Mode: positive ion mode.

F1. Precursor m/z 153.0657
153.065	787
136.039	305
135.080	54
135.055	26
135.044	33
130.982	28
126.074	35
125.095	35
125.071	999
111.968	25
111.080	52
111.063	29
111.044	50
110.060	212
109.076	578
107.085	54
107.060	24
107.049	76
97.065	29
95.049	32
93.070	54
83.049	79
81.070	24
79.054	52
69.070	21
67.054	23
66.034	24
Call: Ion C7H9N2O2+, likely [M+H]+ of C7H8N2O2; structure open. Confidence 0.94. Elutes at 37 s.
Peaks: 79.054 C6H7+ loss of CH2N2O2; 83.049 C5H7O+ loss of C2H2N2O; 109.076 C6H9N2+ loss of CO2; 110.060 C6H8NO+ loss of HNCO; 111.044 C6H7O2+ loss of CH2N2; 125.071 C6H9N2O+ loss of CO; 136.039 C7H6NO2+ loss of NH3; 153.065 precursor

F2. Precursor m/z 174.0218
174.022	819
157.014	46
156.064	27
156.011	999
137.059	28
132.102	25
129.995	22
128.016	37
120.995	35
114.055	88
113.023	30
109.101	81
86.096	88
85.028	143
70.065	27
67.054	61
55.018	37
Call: Composition C6H8NO3S+; not identified further. Confidence 0.95. Elutes at 39 s.
Peaks: 67.054 C5H7+ loss of CHNO3S; 85.028 C4H5O2+ loss of C2H3NOS; 114.055 C5H8NO2+ loss of COS; 156.011 C6H6NO2S+ loss of H2O; 174.022 precursor

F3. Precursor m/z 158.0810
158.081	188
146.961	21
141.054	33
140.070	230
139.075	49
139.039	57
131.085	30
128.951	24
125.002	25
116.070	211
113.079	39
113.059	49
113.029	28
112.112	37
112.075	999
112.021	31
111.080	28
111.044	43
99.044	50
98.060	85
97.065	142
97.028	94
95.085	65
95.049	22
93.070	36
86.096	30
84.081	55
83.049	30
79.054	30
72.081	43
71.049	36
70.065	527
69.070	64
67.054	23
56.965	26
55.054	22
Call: Composition C7H12NO3+; not identified further. Confidence 1.00. Elutes at 40 s.
Peaks: 69.070 C5H9+ loss of C2H3NO3; 70.065 C4H8N+ loss of C3H4O3; 72.081 C4H10N+ loss of C3H2O3; 84.081 C5H10N+ loss of C2H2O3; 97.028 C5H5O2+ loss of C2H7NO; 97.065 C6H9O+ loss of CH3NO2; 98.060 C5H8NO+ loss of C2H4O2; 99.044 C5H7O2+ loss of C2H5NO; 111.044 C6H7O2+ loss of CH5NO; 112.075 C6H10NO+ loss of CH2O2; 113.059 C6H9O2+ loss of CH3NO; 116.070 C5H10NO2+ loss of C2H2O; 140.070 C7H10NO2+ loss of H2O; 158.081 precursor

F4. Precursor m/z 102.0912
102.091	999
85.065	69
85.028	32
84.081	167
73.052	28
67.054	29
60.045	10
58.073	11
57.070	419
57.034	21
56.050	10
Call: Composition C5H12NO+; not identified further. Confidence 1.00. Elutes at 40 s.
Peaks: 57.034 C3H5O+ loss of C2H7N; 57.070 C4H9+ loss of CH3NO; 67.054 C5H7+ loss of H2O + NH3; 84.081 C5H10N+ loss of H2O; 85.065 C5H9O+ loss of NH3; 102.091 precursor

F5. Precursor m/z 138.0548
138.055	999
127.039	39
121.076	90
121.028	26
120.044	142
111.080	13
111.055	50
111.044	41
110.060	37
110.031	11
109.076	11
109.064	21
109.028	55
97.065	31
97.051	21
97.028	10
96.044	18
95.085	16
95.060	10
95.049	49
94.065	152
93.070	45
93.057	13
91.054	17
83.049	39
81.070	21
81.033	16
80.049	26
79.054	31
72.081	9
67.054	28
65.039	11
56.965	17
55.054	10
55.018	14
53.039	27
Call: Composition C7H8NO2+; not identified further. Confidence 1.00. Elutes at 41 s.
Peaks: 53.039 C4H5+ loss of C3H3NO2; 55.018 C3H3O+ loss of C4H5NO; 55.054 C4H7+ loss of C3HNO2; 65.039 C5H5+ loss of C2H3NO2; 67.054 C5H7+ loss of C2HNO2; 79.054 C6H7+ loss of CHNO2; 80.049 C5H6N+ loss of C2H2O2; 81.033 C5H5O+ loss of C2H3NO; 83.049 C5H7O+ loss of C2HNO; 94.065 C6H8N+ loss of CO2; 95.049 C6H7O+ loss of HNCO; 96.044 C5H6NO+ loss of C2H2O; 97.028 C5H5O2+ loss of C2H3N; 109.028 C6H5O2+ loss of CH3N; 110.060 C6H8NO+ loss of CO; 111.044 C6H7O2+ loss of HCN; 120.044 C7H6NO+ loss of H2O; 121.028 C7H5O2+ loss of NH3; 138.055 precursor

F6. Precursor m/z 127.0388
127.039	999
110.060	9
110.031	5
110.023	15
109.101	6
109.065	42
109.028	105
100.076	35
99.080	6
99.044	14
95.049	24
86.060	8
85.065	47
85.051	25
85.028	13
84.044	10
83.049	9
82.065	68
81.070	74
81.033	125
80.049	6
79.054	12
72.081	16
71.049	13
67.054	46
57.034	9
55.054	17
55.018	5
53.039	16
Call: Composition C6H7O3+; not identified further. Confidence 1.00. Elutes at 42 s.
Peaks: 53.039 C4H5+ loss of C2H2O3; 55.018 C3H3O+ loss of C3H4O2; 55.054 C4H7+ loss of C2O3; 57.034 C3H5O+ loss of C3H2O2; 71.049 C4H7O+ loss of C2O2; 81.033 C5H5O+ loss of CH2O2; 83.049 C5H7O+ loss of CO2; 85.028 C4H5O2+ loss of C2H2O; 99.044 C5H7O2+ loss of CO; 109.028 C6H5O2+ loss of H2O; 127.039 precursor

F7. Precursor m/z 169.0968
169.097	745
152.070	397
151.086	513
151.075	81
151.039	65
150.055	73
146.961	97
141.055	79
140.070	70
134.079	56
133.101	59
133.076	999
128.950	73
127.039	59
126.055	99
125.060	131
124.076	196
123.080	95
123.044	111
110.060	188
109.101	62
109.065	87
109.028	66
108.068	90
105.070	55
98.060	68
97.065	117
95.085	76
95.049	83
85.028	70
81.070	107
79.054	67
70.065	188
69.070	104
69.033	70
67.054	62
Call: Composition C8H13N2O2+; not identified further. Confidence 1.00. Elutes at 42 s.
Peaks: 67.054 C5H7+ loss of C3H6N2O2; 69.033 C4H5O+ loss of C4H8N2O; 69.070 C5H9+ loss of C3H4N2O2; 70.065 C4H8N+ loss of C4H5NO2; 79.054 C6H7+ loss of C2H6N2O2; 81.070 C6H9+ loss of C2H4N2O2; 85.028 C4H5O2+ loss of C4H8N2; 95.049 C6H7O+ loss of C2H6N2O; 95.085 C7H11+ loss of CH2N2O2; 97.065 C6H9O+ loss of C2H4N2O; 98.060 C5H8NO+ loss of C3H5NO; 109.028 C6H5O2+ loss of C2H8N2; 109.065 C7H9O+ loss of CH4N2O; 110.060 C6H8NO+ loss of C2H5NO; 123.044 C7H7O2+ loss of CH6N2; 124.076 C7H10NO+ loss of CH3NO; 125.060 C7H9O2+ loss of CH4N2; 126.055 C6H8NO2+ loss of C2H5N; 133.076 C8H9N2+ loss of 2 H2O; 140.070 C7H10NO2+ loss of CH3N; 151.086 C8H11N2O+ loss of H2O; 152.070 C8H10NO2+ loss of NH3; 169.097 precursor

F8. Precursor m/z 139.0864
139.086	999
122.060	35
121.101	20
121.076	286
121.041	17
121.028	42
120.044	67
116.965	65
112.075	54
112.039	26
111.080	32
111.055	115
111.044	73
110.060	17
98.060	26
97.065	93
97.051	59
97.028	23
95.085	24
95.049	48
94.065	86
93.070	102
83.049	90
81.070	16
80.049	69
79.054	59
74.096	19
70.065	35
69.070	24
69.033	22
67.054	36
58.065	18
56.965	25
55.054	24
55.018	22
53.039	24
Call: Composition C7H11N2O+; not identified further. Confidence 0.93. Elutes at 44 s.
Peaks: 53.039 C4H5+ loss of C3H6N2O; 55.018 C3H3O+ loss of C4H8N2; 55.054 C4H7+ loss of C3H4N2O; 58.065 C3H8N+ loss of C4H3NO; 67.054 C5H7+ loss of C2H4N2O; 69.033 C4H5O+ loss of C3H6N2; 69.070 C5H9+ loss of C2H2N2O; 70.065 C4H8N+ loss of C3H3NO; 79.054 C6H7+ loss of CH4N2O; 80.049 C5H6N+ loss of C2H5NO; 81.070 C6H9+ loss of CH2N2O; 83.049 C5H7O+ loss of C2H4N2; 94.065 C6H8N+ loss of CH3NO; 95.049 C6H7O+ loss of CH4N2; 97.065 C6H9O+ loss of CH2N2; 98.060 C5H8NO+ loss of C2H3N; 110.060 C6H8NO+ loss of CH3N; 111.055 C5H7N2O+ loss of C2H4; 112.075 C6H10NO+ loss of HCN; 121.076 C7H9N2+ loss of H2O; 122.060 C7H8NO+ loss of NH3; 139.086 precursor

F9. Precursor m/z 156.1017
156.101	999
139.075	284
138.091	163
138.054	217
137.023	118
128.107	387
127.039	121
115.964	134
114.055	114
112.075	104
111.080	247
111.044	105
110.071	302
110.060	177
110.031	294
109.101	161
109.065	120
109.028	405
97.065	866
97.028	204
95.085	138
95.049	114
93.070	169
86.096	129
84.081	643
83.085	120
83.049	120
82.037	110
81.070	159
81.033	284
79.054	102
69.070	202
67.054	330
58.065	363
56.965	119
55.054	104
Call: Composition C8H14NO2+; not identified further. Confidence 1.00. Elutes at 46 s.
Peaks: 55.054 C4H7+ loss of C4H7NO2; 67.054 C5H7+ loss of C3H7NO2; 69.070 C5H9+ loss of C3H5NO2; 79.054 C6H7+ loss of C2H7NO2; 81.033 C5H5O+ loss of C3H9NO; 81.070 C6H9+ loss of C2H5NO2; 83.049 C5H7O+ loss of C3H7NO; 83.085 C6H11+ loss of C2H3NO2; 93.070 C7H9+ loss of CH5NO2; 95.049 C6H7O+ loss of C2H7NO; 95.085 C7H11+ loss of CH3NO2; 97.028 C5H5O2+ loss of C3H9N; 97.065 C6H9O+ loss of C2H5NO; 109.065 C7H9O+ loss of CH5NO; 111.044 C6H7O2+ loss of C2H7N; 111.080 C7H11O+ loss of CH3NO; 139.075 C8H11O2+ loss of NH3; 156.101 precursor

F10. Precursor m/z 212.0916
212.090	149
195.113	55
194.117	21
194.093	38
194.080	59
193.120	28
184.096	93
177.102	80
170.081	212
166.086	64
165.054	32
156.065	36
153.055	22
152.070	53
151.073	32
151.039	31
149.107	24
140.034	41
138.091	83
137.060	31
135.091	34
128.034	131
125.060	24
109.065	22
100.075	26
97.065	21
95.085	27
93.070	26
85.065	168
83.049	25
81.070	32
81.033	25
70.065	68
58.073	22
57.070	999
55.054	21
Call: Composition C10H14NO4+; not identified further. Confidence 1.00. Elutes at 48 s.
Peaks: 57.070 C4H9+ loss of C6H5NO4; 70.065 C4H8N+ loss of C6H6O4; 85.065 C5H9O+ loss of C5H5NO3; 128.034 C5H6NO3+ loss of C5H8O; 138.091 C8H12NO+ loss of C2H2O3; 140.034 C6H6NO3+ loss of C4H8O; 152.070 C8H10NO2+ loss of C2H4O2; 166.086 C9H12NO2+ loss of CH2O2; 170.081 C8H12NO3+ loss of C2H2O; 184.096 C9H14NO3+ loss of CO; 194.080 C10H12NO3+ loss of H2O; 212.090 precursor

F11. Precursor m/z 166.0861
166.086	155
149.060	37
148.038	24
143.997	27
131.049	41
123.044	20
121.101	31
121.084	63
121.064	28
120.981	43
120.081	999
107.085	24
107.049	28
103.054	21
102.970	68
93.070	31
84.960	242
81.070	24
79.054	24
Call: Composition C9H12NO2+; not identified further. Confidence 1.00. Elutes at 48 s.
Peaks: 120.081 C8H10N+ loss of CH2O2; 131.049 C9H7O+ loss of H2O + NH3; 166.086 precursor

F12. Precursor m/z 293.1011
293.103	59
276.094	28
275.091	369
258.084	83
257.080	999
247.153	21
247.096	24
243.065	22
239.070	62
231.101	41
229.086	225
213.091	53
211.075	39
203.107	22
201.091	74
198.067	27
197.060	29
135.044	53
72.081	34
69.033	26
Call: [M+H]+ of C15H16O6. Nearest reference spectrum Altenuene, COc1cc(O)c2c(c1)C1=CC(O)C(O)CC1(C)OC2=O; the fit is partial, so an isomer is as likely. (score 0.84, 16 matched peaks). Elutes at 49 s.
Peaks: 69.033 C4H5O+; 197.060 C13H9O2+ loss of C2H8O4; 201.091 C13H13O2+ loss of C2H4O4; 203.107 C13H15O2+ loss of C2H2O4; 211.075 C14H11O2+ loss of CH6O4; 213.091 C14H13O2+ loss of CH4O4; 229.086 C14H13O3+ loss of CH2O2 + H2O; 231.101 C14H15O3+ loss of CH2O3; 239.070 C15H11O3+ loss of 3 H2O; 257.080 C15H13O4+ loss of 2 H2O; 275.091 C15H15O5+ loss of H2O; 293.103 precursor

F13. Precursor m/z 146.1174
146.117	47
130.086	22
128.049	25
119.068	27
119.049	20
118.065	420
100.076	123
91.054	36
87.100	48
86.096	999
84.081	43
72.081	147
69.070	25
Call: Composition C7H16NO2+; not identified further. Confidence 1.00. Elutes at 49 s.
Peaks: 72.081 C4H10N+ loss of C3H6O2; 84.081 C5H10N+ loss of C2H6O2; 86.096 C5H12N+ loss of C2H4O2; 100.076 C5H10NO+ loss of C2H6O; 146.117 precursor

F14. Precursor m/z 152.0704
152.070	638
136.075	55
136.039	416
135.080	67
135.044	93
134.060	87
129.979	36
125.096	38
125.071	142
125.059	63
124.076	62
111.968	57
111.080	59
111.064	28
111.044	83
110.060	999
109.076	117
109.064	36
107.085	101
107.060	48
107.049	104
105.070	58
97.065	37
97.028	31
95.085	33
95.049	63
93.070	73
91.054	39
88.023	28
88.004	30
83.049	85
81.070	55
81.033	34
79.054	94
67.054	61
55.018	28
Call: Composition C8H10NO2+; not identified further. Confidence 1.00. Elutes at 50 s.
Peaks: 67.054 C5H7+ loss of C3H3NO2; 79.054 C6H7+ loss of C2H3NO2; 81.070 C6H9+ loss of C2HNO2; 83.049 C5H7O+ loss of C3H3NO; 93.070 C7H9+ loss of CHNO2; 95.049 C6H7O+ loss of C2H3NO; 107.049 C7H7O+ loss of CH3NO; 110.060 C6H8NO+ loss of C2H2O; 111.044 C6H7O2+ loss of C2H3N; 124.076 C7H10NO+ loss of CO; 125.059 C7H9O2+ loss of HCN; 134.060 C8H8NO+ loss of H2O; 135.044 C8H7O2+ loss of NH3; 136.039 C7H6NO2+ loss of CH4; 152.070 precursor

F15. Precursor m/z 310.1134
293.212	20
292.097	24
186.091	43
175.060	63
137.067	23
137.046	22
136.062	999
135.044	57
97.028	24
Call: Ion C12H16N5O5+, likely [M+H]+ of C12H15N5O5; structure open. Confidence 0.97. Elutes at 53 s.
Peaks: 135.044 C8H7O2+ loss of C4H9N5O3; 136.062 C5H6N5+ loss of C7H10O5; 175.060 C7H11O5+ loss of C5H5N5
Structure candidates for C12H15N5O5 [M+H]+, most likely first: 0.24 CC(=O)OCC1OC(n2cnc3c(N)ncnc32)C(O)C1O; 0.08 CC(=O)OC1C(O)C(CO)OC1n1cnc2c(N)ncnc21; 0.06 CC(=O)OC1C(CO)OC(n2cnc3c(N)ncnc32)C1O; 0.62 not listed

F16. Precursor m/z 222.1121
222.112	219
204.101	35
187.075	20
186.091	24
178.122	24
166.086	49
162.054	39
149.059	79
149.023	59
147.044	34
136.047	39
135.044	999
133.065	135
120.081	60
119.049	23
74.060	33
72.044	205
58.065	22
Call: Composition C12H16NO3+; not identified further. Confidence 1.00. Elutes at 54 s.
Peaks: 72.044 C3H6NO+ loss of C9H10O2; 120.081 C8H10N+ loss of C4H6O3; 133.065 C9H9O+ loss of C3H7NO2; 135.044 C8H7O2+ loss of C4H9NO; 149.023 C8H5O3+ loss of C4H11N; 149.059 C9H9O2+ loss of C3H7NO; 166.086 C9H12NO2+ loss of C3H4O; 222.112 precursor

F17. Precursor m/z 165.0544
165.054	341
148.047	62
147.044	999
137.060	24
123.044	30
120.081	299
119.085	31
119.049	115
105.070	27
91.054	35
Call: Best formula C9H8O3 as [M+H]+; not identified further. Elutes at 55 s.
Peaks: 119.049 C8H7O+ loss of CH2O2; 147.044 C9H7O2+ loss of H2O; 165.054 precursor

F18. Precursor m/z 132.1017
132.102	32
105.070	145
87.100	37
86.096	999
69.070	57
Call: Ion C6H14NO2+, likely [M+H]+ of C6H13NO2; structure open. Confidence 0.98. Elutes at 58 s.
Peaks: 69.070 C5H9+ loss of CH5NO2; 86.096 C5H12N+ loss of CH2O2; 132.102 precursor
Structure candidates for C6H13NO2 [M+H]+, most likely first: 0.28 Leucine, CC(C)CC(N)C(=O)O; 0.08 Isoleucine, CCC(C)C(N)C(=O)O; 0.64 not listed

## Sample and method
Species: Alternaria
Instrument: Q Exactive
Run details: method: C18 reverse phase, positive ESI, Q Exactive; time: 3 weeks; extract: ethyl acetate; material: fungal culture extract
Study: Chemical and Genetic Fungal Diversity
MassIVE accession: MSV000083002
